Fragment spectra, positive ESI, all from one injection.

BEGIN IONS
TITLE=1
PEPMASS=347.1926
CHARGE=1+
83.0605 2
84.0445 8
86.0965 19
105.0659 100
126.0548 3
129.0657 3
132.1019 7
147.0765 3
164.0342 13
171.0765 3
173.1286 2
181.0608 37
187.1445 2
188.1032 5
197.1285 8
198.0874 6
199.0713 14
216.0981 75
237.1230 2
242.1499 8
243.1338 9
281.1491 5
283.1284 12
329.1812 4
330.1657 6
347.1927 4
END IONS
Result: Ion C14H27N4O6+, likely [M+H]+ of C14H26N4O6; structure open. Class: Carboxylic acids and derivatives. Elutes at 0.7 min.
Fragment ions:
  347.1927 C14H27N4O6+ precursor
  330.1657 C14H24N3O6+ (NH3 lost)
  283.1284 C13H19N2O5+ (CH8N2O lost)
  243.1338 C11H19N2O4+ (C3H8N2O2 lost)
  242.1499 C11H20N3O3+ (C3H7NO3 lost)
  216.0981 C8H14N3O4+ (C6H13NO2 lost)
  199.0713 C8H11N2O4+ (C6H16N2O2 lost)
  198.0874 C8H12N3O3+ (C6H15NO3 lost)
  197.1285 C10H17N2O2+ (C4H10N2O4 lost)
  188.1032 C7H14N3O3+ (C7H13NO3 lost)
  181.0608 C8H9N2O3+ (C6H18N2O3 lost)
  164.0342 C8H6NO3+ (C6H21N3O3 lost)
  132.1019 C6H14NO2+
  105.0659 C3H9N2O2+
  86.0965 C5H12N+
  84.0445 C4H6NO+

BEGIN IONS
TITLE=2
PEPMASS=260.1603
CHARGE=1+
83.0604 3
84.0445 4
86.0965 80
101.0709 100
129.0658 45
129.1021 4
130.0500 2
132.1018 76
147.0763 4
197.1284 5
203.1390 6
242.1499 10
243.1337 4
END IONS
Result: Ion formula C11H22N3O4+; adduct and structure open. Class: Carboxylic acids and derivatives. Elutes at 0.8 min.
Fragment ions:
  243.1337 C11H19N2O4+ (NH3 lost)
  242.1499 C11H20N3O3+ (H2O lost)
  203.1390 C9H19N2O3+ (C2H3NO lost)
  197.1284 C10H17N2O2+ (CH5NO2 lost)
  132.1018 C6H14NO2+ (C5H8N2O2 lost)
  129.1021 C6H13N2O+ (C5H9NO3 lost)
  129.0658 C5H9N2O2+ (C6H13NO2 lost)
  101.0709 C4H9N2O+ (C7H13NO3 lost)
  86.0965 C5H12N+ (C6H10N2O4 lost)

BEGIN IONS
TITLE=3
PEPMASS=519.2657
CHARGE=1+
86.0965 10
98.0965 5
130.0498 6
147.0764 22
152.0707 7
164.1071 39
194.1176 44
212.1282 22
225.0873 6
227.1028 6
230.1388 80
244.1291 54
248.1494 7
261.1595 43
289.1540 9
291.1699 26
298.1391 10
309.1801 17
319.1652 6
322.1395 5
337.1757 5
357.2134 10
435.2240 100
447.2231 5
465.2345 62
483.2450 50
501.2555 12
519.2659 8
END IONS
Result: Ion C22H39N4O10+, likely [M+H]+ of C22H38N4O10; structure open. Class: Carboxylic acids and derivatives. Elutes at 0.8 min.
Fragment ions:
  519.2659 C22H39N4O10+ precursor
  501.2555 C22H37N4O9+ (H2O lost)
  483.2450 C22H35N4O8+ (2 H2O lost)
  465.2345 C22H33N4O7+ (3 H2O lost)
  357.2134 C16H29N4O5+ (C6H10O5 lost)
  337.1757 C17H25N2O5+ (C5H14N2O5 lost)
  309.1801 C16H25N2O4+
  298.1391 C13H20N3O5+
  291.1699 C16H23N2O3+
  261.1595 C15H21N2O2+
  248.1494 C11H22NO5+
  244.1291 C10H18N3O4+
  230.1388 C11H20NO4+
  227.1028 C10H15N2O4+
  225.0873 C10H13N2O4+
  212.1282 C11H18NO3+
  194.1176 C11H16NO2+
  164.1071 C10H14NO+
  152.0707 C8H10NO2+
  147.0764 C5H11N2O3+
  130.0498 C5H8NO3+
  98.0965 C6H12N+
  86.0965 C5H12N+

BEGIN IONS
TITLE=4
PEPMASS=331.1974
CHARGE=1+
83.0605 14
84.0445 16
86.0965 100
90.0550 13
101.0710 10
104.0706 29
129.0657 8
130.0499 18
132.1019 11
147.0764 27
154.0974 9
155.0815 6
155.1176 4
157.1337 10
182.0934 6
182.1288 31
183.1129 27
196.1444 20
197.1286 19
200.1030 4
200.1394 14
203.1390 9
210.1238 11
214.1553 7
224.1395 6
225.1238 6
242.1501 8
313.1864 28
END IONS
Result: Best ion formula, uncertain: C14H27N4O5+. This ion alone may not settle the call. Elutes at 0.8 min.
Fragment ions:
  313.1864 C14H25N4O4+ (H2O lost)
  242.1501 C11H20N3O3+ (C3H7NO2 lost)
  225.1238 C11H17N2O3+ (C3H10N2O2 lost)
  224.1395 C11H18N3O2+ (C3H9NO3 lost)
  214.1553 C10H20N3O2+ (C4H7NO3 lost)
  210.1238 C10H16N3O2+ (C4H11NO3 lost)
  203.1390 C9H19N2O3+ (C5H8N2O2 lost)
  200.1394 C9H18N3O2+ (C5H9NO3 lost)
  200.1030 C8H14N3O3+ (C6H13NO2 lost)
  197.1286 C10H17N2O2+ (C4H10N2O3 lost)
  196.1444 C10H18N3O+ (C4H9NO4 lost)
  183.1129 C9H15N2O2+ (C5H12N2O3 lost)
  182.1288 C9H16N3O+ (C5H11NO4 lost)
  157.1337 C8H17N2O+ (C6H10N2O4 lost)
  155.0815 C7H11N2O2+ (C7H16N2O3 lost)
  154.0974 C7H12N3O+ (C7H15NO4 lost)
  147.0764 C5H11N2O3+ (C9H16N2O2 lost)
  132.1019 C6H14NO2+ (C8H13N3O3 lost)
  130.0499 C5H8NO3+
  129.0657 C5H9N2O2+
  104.0706 C4H10NO2+
  101.0710 C4H9N2O+
  90.0550 C3H8NO2+
  86.0965 C5H12N+
  84.0445 C4H6NO+
  83.0605 C4H7N2+

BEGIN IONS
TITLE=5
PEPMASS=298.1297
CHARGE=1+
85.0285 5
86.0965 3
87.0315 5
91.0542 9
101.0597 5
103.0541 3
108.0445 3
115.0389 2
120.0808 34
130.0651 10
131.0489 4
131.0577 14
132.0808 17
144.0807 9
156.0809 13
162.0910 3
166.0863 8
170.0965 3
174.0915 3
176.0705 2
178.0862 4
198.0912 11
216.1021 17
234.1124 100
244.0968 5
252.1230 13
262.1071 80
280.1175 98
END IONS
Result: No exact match. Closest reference: a known compound, O=CC(NC(Cc1ccccc1)C(=O)O)C(O)C(O)C(O)CO ([M+H]+ 328.1391), shifted by -30.0106 (-CH2O). Ion C14H20NO6+, neutral C14H19NO6. The formula is firmer than the structure. Elutes at 0.7 min.
Fragment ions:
  280.1175 C14H18NO5+ (H2O lost)
  262.1071 C14H16NO4+ (2 H2O lost)
  252.1230 C13H18NO4+ (CH2O2 lost)
  244.0968 C14H14NO3+ (3 H2O lost)
  234.1124 C13H16NO3+ (CH2O2 + H2O lost)
  216.1021 C13H14NO2+ (CH6O4 lost)
  198.0912 C13H12NO+ (CH8O5 lost)
  178.0862 C10H12NO2+ (C4H8O4 lost)
  174.0915 C11H12NO+ (C3H8O5 lost)
  170.0965 C12H12N+ (C2H8O6 lost)
  166.0863 C9H12NO2+ (C5H8O4 lost)
  162.0910 C10H12NO+ (C4H8O5 lost)
  156.0809 C11H10N+ (C3H10O6 lost)
  144.0807 C10H10N+ (C4H10O6 lost)
  132.0808 C9H10N+ (C5H10O6 lost)
  131.0489 C9H7O+ (C5H13NO5 lost)
  130.0651 C9H8N+ (C5H12O6 lost)
  120.0808 C8H10N+ (C6H10O6 lost)
  103.0541 C8H7+ (C6H13NO6 lost)
  91.0542 C7H7+
  85.0285 C4H5O2+

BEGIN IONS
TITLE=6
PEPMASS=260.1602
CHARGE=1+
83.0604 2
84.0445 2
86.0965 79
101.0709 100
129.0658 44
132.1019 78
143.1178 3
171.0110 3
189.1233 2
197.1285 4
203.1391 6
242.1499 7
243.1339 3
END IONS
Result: Ion formula C11H22N3O4+; adduct and structure open. Class: Carboxylic acids and derivatives. Elutes at 0.9 min.
Fragment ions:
  242.1499 C11H20N3O3+ (H2O lost)
  203.1391 C9H19N2O3+ (C2H3NO lost)
  132.1019 C6H14NO2+ (C5H8N2O2 lost)
  129.0658 C5H9N2O2+ (C6H13NO2 lost)
  101.0709 C4H9N2O+ (C7H13NO3 lost)
  86.0965 C5H12N+ (C6H10N2O4 lost)

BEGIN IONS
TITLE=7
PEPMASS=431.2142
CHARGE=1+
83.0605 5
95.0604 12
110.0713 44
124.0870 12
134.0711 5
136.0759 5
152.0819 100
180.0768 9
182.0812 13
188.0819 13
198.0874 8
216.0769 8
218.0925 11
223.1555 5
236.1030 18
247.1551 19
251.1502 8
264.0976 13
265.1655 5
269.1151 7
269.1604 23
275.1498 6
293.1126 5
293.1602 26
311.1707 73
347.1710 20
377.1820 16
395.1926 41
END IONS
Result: Ion C18H31N4O8+, likely [M+H]+ of C18H30N4O8; structure open. Class: Carboxylic acids and derivatives. Elutes at 0.7 min.
Possible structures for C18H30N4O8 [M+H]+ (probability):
  CC(C)CC(NC(=O)C(Cc1c[nH]cn1)NCC1(O)OC(CO)C(O)C1O)C(=O)O (in silico), p=0.10
  CC(C)CC(NC(=O)C(Cc1cnc[nH]1)NC1OC(CO)C(O)C(O)C1O)C(=O)O, p=0.06
  something else, p=0.84
Fragment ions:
  395.1926 C18H27N4O6+ (2 H2O lost)
  377.1820 C18H25N4O5+ (3 H2O lost)
  275.1498 C13H23O6+ (C5H8N4O2 lost)
  269.1604 C12H21N4O3+ (C6H10O5 lost)
  264.0976 C14H16O5+•
  251.1502 C12H19N4O2+ (C6H12O6 lost)
  236.1030 C11H14N3O3+ (C7H17NO5 lost)
  223.1555 C11H19N4O+
  218.0925 C11H12N3O2+
  216.0769 C11H10N3O2+
  198.0874 C8H12N3O3+
  188.0819 C10H10N3O+
  182.0812 C9H12NO3+
  180.0768 C8H10N3O2+
  152.0819 C7H10N3O+
  136.0759 C8H10NO+
  134.0711 C7H8N3+
  124.0870 C6H10N3+
  110.0713 C5H8N3+
  95.0604 C5H7N2+
  83.0605 C4H7N2+

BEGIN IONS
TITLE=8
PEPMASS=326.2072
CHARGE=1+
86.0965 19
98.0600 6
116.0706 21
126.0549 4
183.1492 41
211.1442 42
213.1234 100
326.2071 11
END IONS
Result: Ion C16H28N3O4+, likely [M+H]+ of C16H27N3O4; structure open. Class: Polypeptides. Elutes at 0.7 min.
Possible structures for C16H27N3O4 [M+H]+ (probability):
  Ile-Pro-Pro, CCC(C)C(N)C(=O)N1CCCC1C(=O)N1CCCC1C(=O)O, p=0.47
  Leu-Pro-Pro, CC(C)CC(N)C(=O)N1CCCC1C(=O)N1CCCC1C(=O)O, p=0.32
  something else, p=0.21
Fragment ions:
  326.2071 C16H28N3O4+ precursor
  213.1234 C10H17N2O3+ (C6H11NO lost)
  211.1442 C11H19N2O2+ (C5H9NO2 lost)
  183.1492 C10H19N2O+ (C6H9NO3 lost)
  126.0549 C6H8NO2+
  116.0706 C5H10NO2+
  98.0600 C5H8NO+
  86.0965 C5H12N+

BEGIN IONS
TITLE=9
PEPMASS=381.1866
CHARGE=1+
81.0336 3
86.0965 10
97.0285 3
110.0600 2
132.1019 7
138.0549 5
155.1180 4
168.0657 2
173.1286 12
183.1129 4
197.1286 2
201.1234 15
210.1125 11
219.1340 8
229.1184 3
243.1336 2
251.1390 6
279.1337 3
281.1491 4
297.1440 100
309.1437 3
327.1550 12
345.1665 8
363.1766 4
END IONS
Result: Ion C15H29N2O9+, likely [M+H]+ of C15H28N2O9; structure open. Class: Carboxylic acids and derivatives. Elutes at 0.7 min.
Fragment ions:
  363.1766 C15H27N2O8+ (H2O lost)
  345.1665 C15H25N2O7+ (2 H2O lost)
  327.1550 C15H23N2O6+ (3 H2O lost)
  297.1440 C14H21N2O5+ (CH8O4 lost)
  251.1390 C13H19N2O3+ (C2H10O6 lost)
  219.1340 C9H19N2O4+ (C6H10O5 lost)
  201.1234 C9H17N2O3+ (C6H12O6 lost)
  173.1286 C8H17N2O2+
  138.0549 C7H8NO2+
  132.1019 C6H14NO2+
  86.0965 C5H12N+

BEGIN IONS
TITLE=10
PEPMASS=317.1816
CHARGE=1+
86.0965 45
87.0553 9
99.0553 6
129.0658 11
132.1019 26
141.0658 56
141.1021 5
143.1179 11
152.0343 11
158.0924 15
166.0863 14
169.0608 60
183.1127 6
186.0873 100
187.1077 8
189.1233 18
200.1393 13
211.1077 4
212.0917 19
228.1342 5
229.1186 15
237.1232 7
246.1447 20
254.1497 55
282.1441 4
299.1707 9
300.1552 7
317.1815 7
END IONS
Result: Ion C13H25N4O5+, likely [M+H]+ of C13H24N4O5; structure open. Class: Polypeptides. Elutes at 1.0 min.
Possible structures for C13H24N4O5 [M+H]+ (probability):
  Ala-Asn-Leu, CC(C)CC(NC(=O)C(CC(N)=O)NC(=O)C(C)N)C(=O)O, p=0.14
  Ala-Asn-Ile, CCC(C)C(NC(=O)C(CC(N)=O)NC(=O)C(C)N)C(=O)O, p=0.07
  something else, p=0.79
Fragment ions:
  317.1815 C13H25N4O5+ precursor
  300.1552 C13H22N3O5+ (NH3 lost)
  299.1707 C13H23N4O4+ (H2O lost)
  254.1497 C12H20N3O3+ (CH5NO2 lost)
  246.1447 C10H20N3O4+ (C3H5NO lost)
  237.1232 C12H17N2O3+ (CH8N2O2 lost)
  229.1186 C10H17N2O4+ (C3H8N2O lost)
  228.1342 C10H18N3O3+ (C3H7NO2 lost)
  212.0917 C10H14NO4+ (C3H11N3O lost)
  211.1077 C10H15N2O3+ (C3H10N2O2 lost)
  200.1393 C9H18N3O2+ (C4H7NO3 lost)
  189.1233 C8H17N2O3+ (C5H8N2O2 lost)
  187.1077 C8H15N2O3+ (C5H10N2O2 lost)
  186.0873 C7H12N3O3+ (C6H13NO2 lost)
  183.1127 C9H15N2O2+ (C4H10N2O3 lost)
  169.0608 C7H9N2O3+ (C6H16N2O2 lost)
  166.0863 C9H12NO2+ (C4H13N3O3 lost)
  158.0924 C6H12N3O2+ (C7H13NO3 lost)
  152.0343 C7H6NO3+ (C6H19N3O2 lost)
  143.1179 C7H15N2O+ (C6H10N2O4 lost)
  141.1021 C7H13N2O+ (C6H12N2O4 lost)
  141.0658 C6H9N2O2+ (C7H16N2O3 lost)
  132.1019 C6H14NO2+ (C7H11N3O3 lost)
  129.0658 C5H9N2O2+ (C8H16N2O3 lost)
  99.0553 C4H7N2O+
  87.0553 C3H7N2O+
  86.0965 C5H12N+

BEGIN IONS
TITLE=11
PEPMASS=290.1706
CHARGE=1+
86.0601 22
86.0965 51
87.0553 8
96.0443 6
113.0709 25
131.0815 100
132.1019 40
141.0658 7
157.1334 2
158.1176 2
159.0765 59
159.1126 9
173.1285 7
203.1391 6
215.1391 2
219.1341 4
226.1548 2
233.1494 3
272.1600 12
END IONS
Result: Ion C12H24N3O5+, likely [M+H]+ of C12H23N3O5; structure open. Class: Carboxylic acids and derivatives. Elutes at 0.9 min.
Possible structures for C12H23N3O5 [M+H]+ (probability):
  Gly-Thr-Leu, CC(C)CC(NC(=O)C(NC(=O)CN)C(C)O)C(=O)O, p=0.12
  Ser-Ala-Leu, CC(C)CC(NC(=O)C(C)NC(=O)C(N)CO)C(=O)O, p=0.03
  something else, p=0.85
Fragment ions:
  272.1600 C12H22N3O4+ (H2O lost)
  203.1391 C9H19N2O3+ (C3H5NO2 lost)
  173.1285 C8H17N2O2+ (C4H7NO3 lost)
  159.1126 C7H15N2O2+ (C5H9NO3 lost)
  159.0765 C6H11N2O3+ (C6H13NO2 lost)
  141.0658 C6H9N2O2+ (C6H15NO3 lost)
  132.1019 C6H14NO2+ (C6H10N2O3 lost)
  131.0815 C5H11N2O2+ (C7H13NO3 lost)
  113.0709 C5H9N2O+ (C7H15NO4 lost)
  96.0443 C5H6NO+ (C7H18N2O4 lost)
  87.0553 C3H7N2O+
  86.0965 C5H12N+
  86.0601 C4H8NO+

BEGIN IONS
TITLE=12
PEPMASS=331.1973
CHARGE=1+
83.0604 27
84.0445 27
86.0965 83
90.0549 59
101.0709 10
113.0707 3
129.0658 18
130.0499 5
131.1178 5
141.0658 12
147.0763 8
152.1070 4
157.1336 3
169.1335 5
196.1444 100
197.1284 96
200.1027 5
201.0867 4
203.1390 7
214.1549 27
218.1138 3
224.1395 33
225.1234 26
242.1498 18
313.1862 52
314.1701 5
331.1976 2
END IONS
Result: Ion C14H27N4O5+, likely [M+H]+ of C14H26N4O5; structure open. Elutes at 0.7 min.
Possible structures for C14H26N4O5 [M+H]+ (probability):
  Gln-Leu-Ala, CC(C)CC(NC(=O)C(N)CCC(N)=O)C(=O)NC(C)C(=O)O, p=0.20
  something else, p=0.80
Fragment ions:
  331.1976 C14H27N4O5+ precursor
  314.1701 C14H24N3O5+ (NH3 lost)
  313.1862 C14H25N4O4+ (H2O lost)
  242.1498 C11H20N3O3+ (C3H7NO2 lost)
  225.1234 C11H17N2O3+ (C3H10N2O2 lost)
  224.1395 C11H18N3O2+ (C3H9NO3 lost)
  214.1549 C10H20N3O2+ (C4H7NO3 lost)
  203.1390 C9H19N2O3+ (C5H8N2O2 lost)
  200.1027 C8H14N3O3+ (C6H13NO2 lost)
  197.1284 C10H17N2O2+ (C4H10N2O3 lost)
  196.1444 C10H18N3O+ (C4H9NO4 lost)
  169.1335 C9H17N2O+ (C5H10N2O4 lost)
  152.1070 C9H14NO+ (C5H13N3O4 lost)
  147.0763 C5H11N2O3+ (C9H16N2O2 lost)
  141.0658 C6H9N2O2+ (C8H18N2O3 lost)
  131.1178 C6H15N2O+
  130.0499 C5H8NO3+
  129.0658 C5H9N2O2+
  101.0709 C4H9N2O+
  90.0549 C3H8NO2+
  86.0965 C5H12N+
  84.0445 C4H6NO+
  83.0604 C4H7N2+

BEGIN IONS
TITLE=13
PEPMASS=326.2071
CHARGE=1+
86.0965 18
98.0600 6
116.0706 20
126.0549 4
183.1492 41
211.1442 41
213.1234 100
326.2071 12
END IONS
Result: Ion C16H28N3O4+, likely [M+H]+ of C16H27N3O4; structure open. Class: Polypeptides. Elutes at 0.8 min.
Possible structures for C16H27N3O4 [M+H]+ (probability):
  Ile-Pro-Pro, CCC(C)C(N)C(=O)N1CCCC1C(=O)N1CCCC1C(=O)O, p=0.47
  Leu-Pro-Pro, CC(C)CC(N)C(=O)N1CCCC1C(=O)N1CCCC1C(=O)O, p=0.32
  something else, p=0.21
Fragment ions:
  326.2071 C16H28N3O4+ precursor
  213.1234 C10H17N2O3+ (C6H11NO lost)
  211.1442 C11H19N2O2+ (C5H9NO2 lost)
  183.1492 C10H19N2O+ (C6H9NO3 lost)
  126.0549 C6H8NO2+
  116.0706 C5H10NO2+
  98.0600 C5H8NO+
  86.0965 C5H12N+

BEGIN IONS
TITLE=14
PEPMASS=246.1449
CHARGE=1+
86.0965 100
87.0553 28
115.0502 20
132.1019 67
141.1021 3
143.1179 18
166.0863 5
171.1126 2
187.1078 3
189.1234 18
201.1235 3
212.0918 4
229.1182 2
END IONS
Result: Ion formula C10H20N3O4+; adduct and structure open. Elutes at 0.8 min.
Fragment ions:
  189.1234 C8H17N2O3+ (C2H3NO lost)
  166.0863 C9H12NO2+ (CH8N2O2 lost)
  143.1179 C7H15N2O+ (C3H5NO3 lost)
  132.1019 C6H14NO2+ (C4H6N2O2 lost)
  115.0502 C4H7N2O2+ (C6H13NO2 lost)
  87.0553 C3H7N2O+ (C7H13NO3 lost)
  86.0965 C5H12N+ (C5H8N2O4 lost)

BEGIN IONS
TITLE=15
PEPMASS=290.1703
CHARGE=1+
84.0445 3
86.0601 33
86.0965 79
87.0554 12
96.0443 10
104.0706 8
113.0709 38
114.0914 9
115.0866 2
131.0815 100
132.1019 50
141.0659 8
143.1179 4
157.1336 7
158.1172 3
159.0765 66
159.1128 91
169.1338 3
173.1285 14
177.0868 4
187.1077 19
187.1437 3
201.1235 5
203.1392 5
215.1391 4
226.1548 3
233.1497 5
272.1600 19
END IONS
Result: Ion C12H24N3O5+, likely [M+H]+ of C12H23N3O5; structure open. Elutes at 0.8 min.
Possible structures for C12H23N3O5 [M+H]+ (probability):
  Gly-Thr-Leu, CC(C)CC(NC(=O)C(NC(=O)CN)C(C)O)C(=O)O, p=0.12
  Ser-Ala-Leu, CC(C)CC(NC(=O)C(C)NC(=O)C(N)CO)C(=O)O, p=0.03
  something else, p=0.85
Fragment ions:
  272.1600 C12H22N3O4+ (H2O lost)
  233.1497 C10H21N2O4+ (C2H3NO lost)
  203.1392 C9H19N2O3+ (C3H5NO2 lost)
  201.1235 C9H17N2O3+ (C3H7NO2 lost)
  187.1077 C8H15N2O3+ (C4H9NO2 lost)
  173.1285 C8H17N2O2+ (C4H7NO3 lost)
  159.1128 C7H15N2O2+ (C5H9NO3 lost)
  159.0765 C6H11N2O3+ (C6H13NO2 lost)
  157.1336 C8H17N2O+ (C4H7NO4 lost)
  141.0659 C6H9N2O2+ (C6H15NO3 lost)
  132.1019 C6H14NO2+ (C6H10N2O3 lost)
  131.0815 C5H11N2O2+ (C7H13NO3 lost)
  114.0914 C6H12NO+ (C6H12N2O4 lost)
  113.0709 C5H9N2O+ (C7H15NO4 lost)
  104.0706 C4H10NO2+ (C8H14N2O3 lost)
  96.0443 C5H6NO+ (C7H18N2O4 lost)
  87.0554 C3H7N2O+
  86.0965 C5H12N+
  86.0601 C4H8NO+

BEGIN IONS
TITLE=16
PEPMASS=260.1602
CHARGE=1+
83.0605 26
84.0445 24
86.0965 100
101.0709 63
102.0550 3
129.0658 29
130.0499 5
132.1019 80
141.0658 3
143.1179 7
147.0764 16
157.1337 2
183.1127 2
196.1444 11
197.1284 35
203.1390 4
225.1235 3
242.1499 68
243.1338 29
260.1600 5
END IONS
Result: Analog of gamma-Glutamylleucine (CC(C)CC(N=C(O)CCC(N)C(=O)O)C(=O)O); mass difference -0.9840, +HN -O. Formula C11H21N3O4, [M+H]+. The formula is firmer than the structure. Elutes at 0.7 min.
Fragment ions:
  260.1600 C11H22N3O4+ precursor
  243.1338 C11H19N2O4+ (NH3 lost)
  242.1499 C11H20N3O3+ (H2O lost)
  197.1284 C10H17N2O2+ (CH5NO2 lost)
  141.0658 C6H9N2O2+ (C5H13NO2 lost)
  132.1019 C6H14NO2+ (C5H8N2O2 lost)
  130.0499 C5H8NO3+ (C6H14N2O lost)
  129.0658 C5H9N2O2+ (C6H13NO2 lost)
  102.0550 C4H8NO2+ (C7H14N2O2 lost)
  101.0709 C4H9N2O+ (C7H13NO3 lost)
  86.0965 C5H12N+ (C6H10N2O4 lost)
  84.0445 C4H6NO+ (C7H16N2O3 lost)
  83.0605 C4H7N2+ (C7H15NO4 lost)

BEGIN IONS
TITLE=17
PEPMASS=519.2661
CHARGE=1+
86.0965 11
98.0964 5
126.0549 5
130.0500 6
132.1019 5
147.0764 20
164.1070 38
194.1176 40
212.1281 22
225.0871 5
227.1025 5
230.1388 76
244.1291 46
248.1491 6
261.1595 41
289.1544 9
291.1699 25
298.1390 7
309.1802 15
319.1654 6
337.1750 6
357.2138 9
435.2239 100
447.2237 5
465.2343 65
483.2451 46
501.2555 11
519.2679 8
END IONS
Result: Ion C22H39N4O10+, likely [M+H]+ of C22H38N4O10; structure open. Elutes at 0.7 min.
Fragment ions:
  519.2679 C22H39N4O10+ precursor
  501.2555 C22H37N4O9+ (H2O lost)
  483.2451 C22H35N4O8+ (2 H2O lost)
  465.2343 C22H33N4O7+ (3 H2O lost)
  357.2138 C16H29N4O5+ (C6H10O5 lost)
  337.1750 C17H25N2O5+ (C5H14N2O5 lost)
  309.1802 C16H25N2O4+
  298.1390 C13H20N3O5+
  291.1699 C16H23N2O3+
  261.1595 C15H21N2O2+
  248.1491 C11H22NO5+
  244.1291 C10H18N3O4+
  230.1388 C11H20NO4+
  227.1025 C10H15N2O4+
  225.0871 C10H13N2O4+
  212.1281 C11H18NO3+
  194.1176 C11H16NO2+
  164.1070 C10H14NO+
  147.0764 C5H11N2O3+
  132.1019 C6H14NO2+
  130.0500 C5H8NO3+
  126.0549 C6H8NO2+
  98.0964 C6H12N+
  86.0965 C5H12N+

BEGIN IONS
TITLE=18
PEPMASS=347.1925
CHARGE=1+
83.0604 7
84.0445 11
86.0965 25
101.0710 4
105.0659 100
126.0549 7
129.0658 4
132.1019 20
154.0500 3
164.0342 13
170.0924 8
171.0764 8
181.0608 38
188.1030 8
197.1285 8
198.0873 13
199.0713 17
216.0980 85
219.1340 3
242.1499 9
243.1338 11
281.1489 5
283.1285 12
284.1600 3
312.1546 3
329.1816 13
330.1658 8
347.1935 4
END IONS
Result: Ion C14H27N4O6+, likely [M+H]+ of C14H26N4O6; structure open. Class: Carboxylic acids and derivatives. Elutes at 0.8 min.
Fragment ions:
  347.1935 C14H27N4O6+ precursor
  330.1658 C14H24N3O6+ (NH3 lost)
  329.1816 C14H25N4O5+ (H2O lost)
  283.1285 C13H19N2O5+ (CH8N2O lost)
  243.1338 C11H19N2O4+ (C3H8N2O2 lost)
  242.1499 C11H20N3O3+ (C3H7NO3 lost)
  216.0980 C8H14N3O4+ (C6H13NO2 lost)
  199.0713 C8H11N2O4+ (C6H16N2O2 lost)
  198.0873 C8H12N3O3+ (C6H15NO3 lost)
  197.1285 C10H17N2O2+ (C4H10N2O4 lost)
  188.1030 C7H14N3O3+ (C7H13NO3 lost)
  181.0608 C8H9N2O3+ (C6H18N2O3 lost)
  171.0764 C7H11N2O3+ (C7H16N2O3 lost)
  170.0924 C7H12N3O2+ (C7H15NO4 lost)
  164.0342 C8H6NO3+ (C6H21N3O3 lost)
  132.1019 C6H14NO2+
  129.0658 C5H9N2O2+
  126.0549 C6H8NO2+
  105.0659 C3H9N2O2+
  86.0965 C5H12N+
  84.0445 C4H6NO+
  83.0604 C4H7N2+

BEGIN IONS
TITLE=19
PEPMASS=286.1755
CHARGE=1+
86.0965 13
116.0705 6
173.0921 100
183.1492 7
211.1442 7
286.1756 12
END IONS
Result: Ion C13H24N3O4+, likely [M+H]+ of C13H23N3O4; structure open. Class: Carboxylic acids and derivatives. Elutes at 0.9 min.
Possible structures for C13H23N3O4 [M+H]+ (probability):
  Leu-Pro-Gly, CC(C)CC(N)C(=O)N1CCCC1C(=O)NCC(=O)O, p=0.30
  Ile-Pro-Gly, CCC(C)C(N)C(=O)N1CCCC1C(=O)NCC(=O)O, p=0.25
  something else, p=0.45
Fragment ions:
  286.1756 C13H24N3O4+ precursor
  211.1442 C11H19N2O2+ (C2H5NO2 lost)
  183.1492 C10H19N2O+ (C3H5NO3 lost)
  173.0921 C7H13N2O3+ (C6H11NO lost)
  116.0705 C5H10NO2+ (C8H14N2O2 lost)
  86.0965 C5H12N+

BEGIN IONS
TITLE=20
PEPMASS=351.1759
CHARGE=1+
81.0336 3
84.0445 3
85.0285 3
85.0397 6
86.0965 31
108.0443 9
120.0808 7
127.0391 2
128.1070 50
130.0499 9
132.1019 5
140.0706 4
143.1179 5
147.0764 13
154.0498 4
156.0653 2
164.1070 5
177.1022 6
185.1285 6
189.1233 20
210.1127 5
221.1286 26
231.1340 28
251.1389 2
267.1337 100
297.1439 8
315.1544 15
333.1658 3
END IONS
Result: Ion C14H27N2O8+, likely [M+H]+ of C14H26N2O8; structure open. Class: Carboxylic acids and derivatives. Elutes at 0.8 min.
Fragment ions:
  315.1544 C14H23N2O6+ (2 H2O lost)
  297.1439 C14H21N2O5+ (3 H2O lost)
  267.1337 C13H19N2O4+ (CH8O4 lost)
  231.1340 C10H19N2O4+ (C4H8O4 lost)
  221.1286 C12H17N2O2+ (C2H10O6 lost)
  210.1127 C11H16NO3+ (C3H11NO5 lost)
  189.1233 C8H17N2O3+ (C6H10O5 lost)
  185.1285 C9H17N2O2+ (C5H10O6 lost)
  177.1022 C10H13N2O+ (C4H14O7 lost)
  164.1070 C10H14NO+ (C4H13NO7 lost)
  154.0498 C7H8NO3+ (C7H19NO5 lost)
  147.0764 C5H11N2O3+
  143.1179 C7H15N2O+
  132.1019 C6H14NO2+
  130.0499 C5H8NO3+
  128.1070 C7H14NO+
  120.0808 C8H10N+
  108.0443 C6H6NO+
  86.0965 C5H12N+
  85.0397 C3H5N2O+

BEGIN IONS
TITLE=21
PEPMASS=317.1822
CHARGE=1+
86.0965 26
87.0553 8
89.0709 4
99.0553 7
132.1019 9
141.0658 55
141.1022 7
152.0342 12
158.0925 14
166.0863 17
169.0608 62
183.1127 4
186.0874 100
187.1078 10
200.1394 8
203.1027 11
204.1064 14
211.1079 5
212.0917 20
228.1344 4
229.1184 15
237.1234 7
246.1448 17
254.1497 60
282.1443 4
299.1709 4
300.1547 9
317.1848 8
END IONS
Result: Ion C13H25N4O5+, likely [M+H]+ of C13H24N4O5; structure open. Class: Polypeptides. Elutes at 0.8 min.
Possible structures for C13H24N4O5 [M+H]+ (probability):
  Ala-Asn-Leu, CC(C)CC(NC(=O)C(CC(N)=O)NC(=O)C(C)N)C(=O)O, p=0.14
  Ala-Asn-Ile, CCC(C)C(NC(=O)C(CC(N)=O)NC(=O)C(C)N)C(=O)O, p=0.07
  something else, p=0.79
Fragment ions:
  317.1848 C13H25N4O5+ precursor
  300.1547 C13H22N3O5+ (NH3 lost)
  282.1443 C13H20N3O4+ (H2O + NH3 lost)
  254.1497 C12H20N3O3+ (CH5NO2 lost)
  246.1448 C10H20N3O4+ (C3H5NO lost)
  237.1234 C12H17N2O3+ (CH8N2O2 lost)
  229.1184 C10H17N2O4+ (C3H8N2O lost)
  212.0917 C10H14NO4+ (C3H11N3O lost)
  211.1079 C10H15N2O3+ (C3H10N2O2 lost)
  203.1027 C8H15N2O4+ (C5H10N2O lost)
  200.1394 C9H18N3O2+ (C4H7NO3 lost)
  187.1078 C8H15N2O3+ (C5H10N2O2 lost)
  186.0874 C7H12N3O3+ (C6H13NO2 lost)
  183.1127 C9H15N2O2+ (C4H10N2O3 lost)
  169.0608 C7H9N2O3+ (C6H16N2O2 lost)
  166.0863 C9H12NO2+ (C4H13N3O3 lost)
  158.0925 C6H12N3O2+ (C7H13NO3 lost)
  152.0342 C7H6NO3+ (C6H19N3O2 lost)
  141.1022 C7H13N2O+ (C6H12N2O4 lost)
  141.0658 C6H9N2O2+ (C7H16N2O3 lost)
  132.1019 C6H14NO2+ (C7H11N3O3 lost)
  99.0553 C4H7N2O+
  87.0553 C3H7N2O+
  86.0965 C5H12N+

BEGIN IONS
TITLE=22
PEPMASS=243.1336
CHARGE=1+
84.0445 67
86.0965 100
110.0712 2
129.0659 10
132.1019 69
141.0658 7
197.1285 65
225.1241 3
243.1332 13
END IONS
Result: Ion formula C11H19N2O4+; adduct and structure open. Class: Carboxylic acids and derivatives. Elutes at 0.8 min.
Fragment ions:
  243.1332 C11H19N2O4+ precursor
  197.1285 C10H17N2O2+ (CH2O2 lost)
  141.0658 C6H9N2O2+ (C5H10O2 lost)
  132.1019 C6H14NO2+ (C5H5NO2 lost)
  129.0659 C5H9N2O2+ (C6H10O2 lost)
  86.0965 C5H12N+ (C6H7NO4 lost)
  84.0445 C4H6NO+ (C7H13NO3 lost)

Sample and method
Species: Zea mays, Bacillus subtilis
Mass spectrometer: Q-Exactive
Study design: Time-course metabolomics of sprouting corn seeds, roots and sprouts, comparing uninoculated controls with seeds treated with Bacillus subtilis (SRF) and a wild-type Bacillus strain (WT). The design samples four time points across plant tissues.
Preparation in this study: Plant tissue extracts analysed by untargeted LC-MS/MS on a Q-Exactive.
Material: seed
Time: time point T3
Data set: Corn Time Laps II
